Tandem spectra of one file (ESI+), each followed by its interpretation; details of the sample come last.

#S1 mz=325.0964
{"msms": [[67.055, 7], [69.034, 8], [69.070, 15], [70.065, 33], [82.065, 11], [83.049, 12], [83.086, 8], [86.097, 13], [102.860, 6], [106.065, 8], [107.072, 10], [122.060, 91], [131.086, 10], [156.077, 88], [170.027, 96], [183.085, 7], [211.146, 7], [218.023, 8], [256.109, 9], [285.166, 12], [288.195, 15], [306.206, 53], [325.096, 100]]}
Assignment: C13H17N4O4S+; most likely C13H16N4O4S as [M+H]+. No structure assigned. Likely class: Benzene and substituted derivatives. Retention time: 5.4 min.
Assigned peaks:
- 67.055 C5H7+
- 69.034 C4H5O+
- 69.070 C5H9+
- 70.065 C4H8N+
- 82.065 C5H8N+
- 83.049 C5H7O+
- 83.086 C6H11+
- 86.097 C5H12N+
- 106.065 C7H8N+
- 107.072 C7H9N+•
- 122.060 C7H8NO+
- 131.086 C10H11+ (C3H6N4O4S lost)
- 156.077 C6H10N3O2+ (C7H7NO2S lost)
- 170.027 C7H8NO2S+ (C6H9N3O2 lost)
- 218.023 C6H8N3O4S+ (C7H9N lost)
- 325.096 C13H17N4O4S+ precursor
Possible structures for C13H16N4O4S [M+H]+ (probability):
- CNc1ccc(S(=O)(=O)Nc2cc(OC)nc(OC)n2)cc1 (in silico) (0.15)
- not listed (0.85)

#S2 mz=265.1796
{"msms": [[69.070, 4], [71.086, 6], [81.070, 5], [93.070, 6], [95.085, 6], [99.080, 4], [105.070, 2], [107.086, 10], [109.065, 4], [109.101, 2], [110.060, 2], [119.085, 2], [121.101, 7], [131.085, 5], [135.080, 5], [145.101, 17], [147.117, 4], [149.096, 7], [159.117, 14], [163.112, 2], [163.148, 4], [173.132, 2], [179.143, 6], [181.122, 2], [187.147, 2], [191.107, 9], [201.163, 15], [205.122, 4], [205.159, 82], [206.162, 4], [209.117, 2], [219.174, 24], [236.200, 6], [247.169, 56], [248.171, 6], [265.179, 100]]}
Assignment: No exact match. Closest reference: 5-(6-Methyl-6-hydroxyheptyl)furan-2(5H)-one, CC(C)(O)CCCCCC1C=CC(=O)O1 ([M+H-H2O]+ 195.1380), shifted by +70.0419 (+C4H6O). (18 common, 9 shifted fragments) Ion formula C16H25O3+. Treat the relationship as a lead only. Retention time: 5.5 min.
Assigned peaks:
- 69.070 C5H9+ (C11H16O3 lost)
- 81.070 C6H9+ (C10H16O3 lost)
- 93.070 C7H9+ (C9H16O3 lost)
- 95.085 C7H11+ (C9H14O3 lost)
- 105.070 C8H9+ (C8H16O3 lost)
- 107.086 C8H11+ (C8H14O3 lost)
- 109.065 C7H9O+ (C9H16O2 lost)
- 109.101 C8H13+ (C8H12O3 lost)
- 119.085 C9H11+ (C7H14O3 lost)
- 121.101 C9H13+ (C7H12O3 lost)
- 131.085 C10H11+ (C6H14O3 lost)
- 135.080 C9H11O+ (C7H14O2 lost)
- 147.117 C11H15+ (C5H10O3 lost)
- 149.096 C10H13O+ (C6H12O2 lost)
- 159.117 C12H15+ (C4H10O3 lost)
- 163.112 C11H15O+ (C5H10O2 lost)
- 179.143 C12H19O+ (C4H6O2 lost)
- 181.122 C11H17O2+ (C5H8O lost)
- 191.107 C12H15O2+ (C4H10O lost)
- 205.122 C13H17O2+ (C3H8O lost)
- 205.159 C14H21O+ (C2H4O2 lost)
- 209.117 C12H17O3+ (C4H8 lost)
- 219.174 C15H23O+ (CH2O2 lost)
- 247.169 C16H23O2+ (H2O lost)
- 265.179 C16H25O3+ precursor

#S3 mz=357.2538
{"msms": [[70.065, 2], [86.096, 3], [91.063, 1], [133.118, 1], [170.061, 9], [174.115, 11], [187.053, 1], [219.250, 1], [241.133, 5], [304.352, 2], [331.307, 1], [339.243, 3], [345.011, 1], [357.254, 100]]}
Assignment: Best ion formula, uncertain: C22H33N2O2+. Retention time: 5.5 min.
Assigned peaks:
- 70.065 C4H8N+
- 86.096 C5H12N+
- 170.061 C11H8NO+ (C11H25NO lost)
- 174.115 C11H14N2+•
- 241.133 C15H17N2O+ (C7H16O lost)
- 339.243 C22H31N2O+ (H2O lost)
- 357.254 C22H33N2O2+ precursor

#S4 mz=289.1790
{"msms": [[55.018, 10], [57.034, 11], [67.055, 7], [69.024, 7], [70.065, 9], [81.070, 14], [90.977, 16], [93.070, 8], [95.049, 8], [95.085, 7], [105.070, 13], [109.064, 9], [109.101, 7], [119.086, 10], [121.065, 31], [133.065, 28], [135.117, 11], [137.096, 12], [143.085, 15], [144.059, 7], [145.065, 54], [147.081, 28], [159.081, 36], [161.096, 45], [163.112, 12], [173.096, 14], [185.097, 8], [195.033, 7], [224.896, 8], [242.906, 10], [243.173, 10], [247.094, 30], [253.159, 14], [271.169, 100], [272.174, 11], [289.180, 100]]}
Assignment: Best ion formula, uncertain: C18H25O3+. Retention time: 5.6 min.
Assigned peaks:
- 55.018 C3H3O+
- 57.034 C3H5O+
- 67.055 C5H7+
- 81.070 C6H9+
- 93.070 C7H9+ (C11H16O3 lost)
- 95.049 C6H7O+ (C12H18O2 lost)
- 95.085 C7H11+ (C11H14O3 lost)
- 105.070 C8H9+ (C10H16O3 lost)
- 109.064 C7H9O+ (C11H16O2 lost)
- 109.101 C8H13+ (C10H12O3 lost)
- 119.086 C9H11+ (C9H14O3 lost)
- 121.065 C8H9O+ (C10H16O2 lost)
- 133.065 C9H9O+ (C9H16O2 lost)
- 135.117 C10H15+ (C8H10O3 lost)
- 137.096 C9H13O+ (C9H12O2 lost)
- 143.085 C11H11+ (C7H14O3 lost)
- 145.065 C10H9O+ (C8H16O2 lost)
- 147.081 C10H11O+ (C8H14O2 lost)
- 159.081 C11H11O+ (C7H14O2 lost)
- 161.096 C11H13O+ (C7H12O2 lost)
- 163.112 C11H15O+ (C7H10O2 lost)
- 173.096 C12H13O+ (C6H12O2 lost)
- 243.173 C17H23O+ (CH2O2 lost)
- 253.159 C18H21O+ (2 H2O lost)
- 271.169 C18H23O2+ (H2O lost)
- 289.180 C18H25O3+ precursor

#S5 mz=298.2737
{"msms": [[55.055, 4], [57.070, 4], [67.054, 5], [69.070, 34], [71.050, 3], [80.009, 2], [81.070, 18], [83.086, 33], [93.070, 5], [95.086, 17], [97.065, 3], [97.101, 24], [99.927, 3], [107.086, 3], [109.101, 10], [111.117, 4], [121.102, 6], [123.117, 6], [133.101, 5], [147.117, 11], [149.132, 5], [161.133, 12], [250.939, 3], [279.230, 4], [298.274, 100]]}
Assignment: Ion formula C18H36NO2+; adduct and structure open. Retention time: 5.6 min.
Assigned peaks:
- 55.055 C4H7+
- 57.070 C4H9+
- 67.054 C5H7+
- 69.070 C5H9+
- 71.050 C4H7O+
- 81.070 C6H9+
- 83.086 C6H11+
- 93.070 C7H9+
- 95.086 C7H11+
- 97.065 C6H9O+
- 97.101 C7H13+
- 107.086 C8H11+ (C10H25NO2 lost)
- 109.101 C8H13+ (C10H23NO2 lost)
- 111.117 C8H15+ (C10H21NO2 lost)
- 121.102 C9H13+ (C9H23NO2 lost)
- 123.117 C9H15+ (C9H21NO2 lost)
- 133.101 C10H13+ (C8H23NO2 lost)
- 147.117 C11H15+ (C7H21NO2 lost)
- 149.132 C11H17+ (C7H19NO2 lost)
- 161.133 C12H17+ (C6H19NO2 lost)
- 298.274 C18H36NO2+ precursor

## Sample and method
Source: Escherichia coli
Mass spectrometer: Q Exactive
Study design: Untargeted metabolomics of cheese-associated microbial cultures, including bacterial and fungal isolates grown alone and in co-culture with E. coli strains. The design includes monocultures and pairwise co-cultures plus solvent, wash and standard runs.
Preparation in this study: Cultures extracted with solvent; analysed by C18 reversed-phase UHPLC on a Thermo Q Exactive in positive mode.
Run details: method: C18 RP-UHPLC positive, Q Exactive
Data set: cheese cultures - Jan 2018
MassIVE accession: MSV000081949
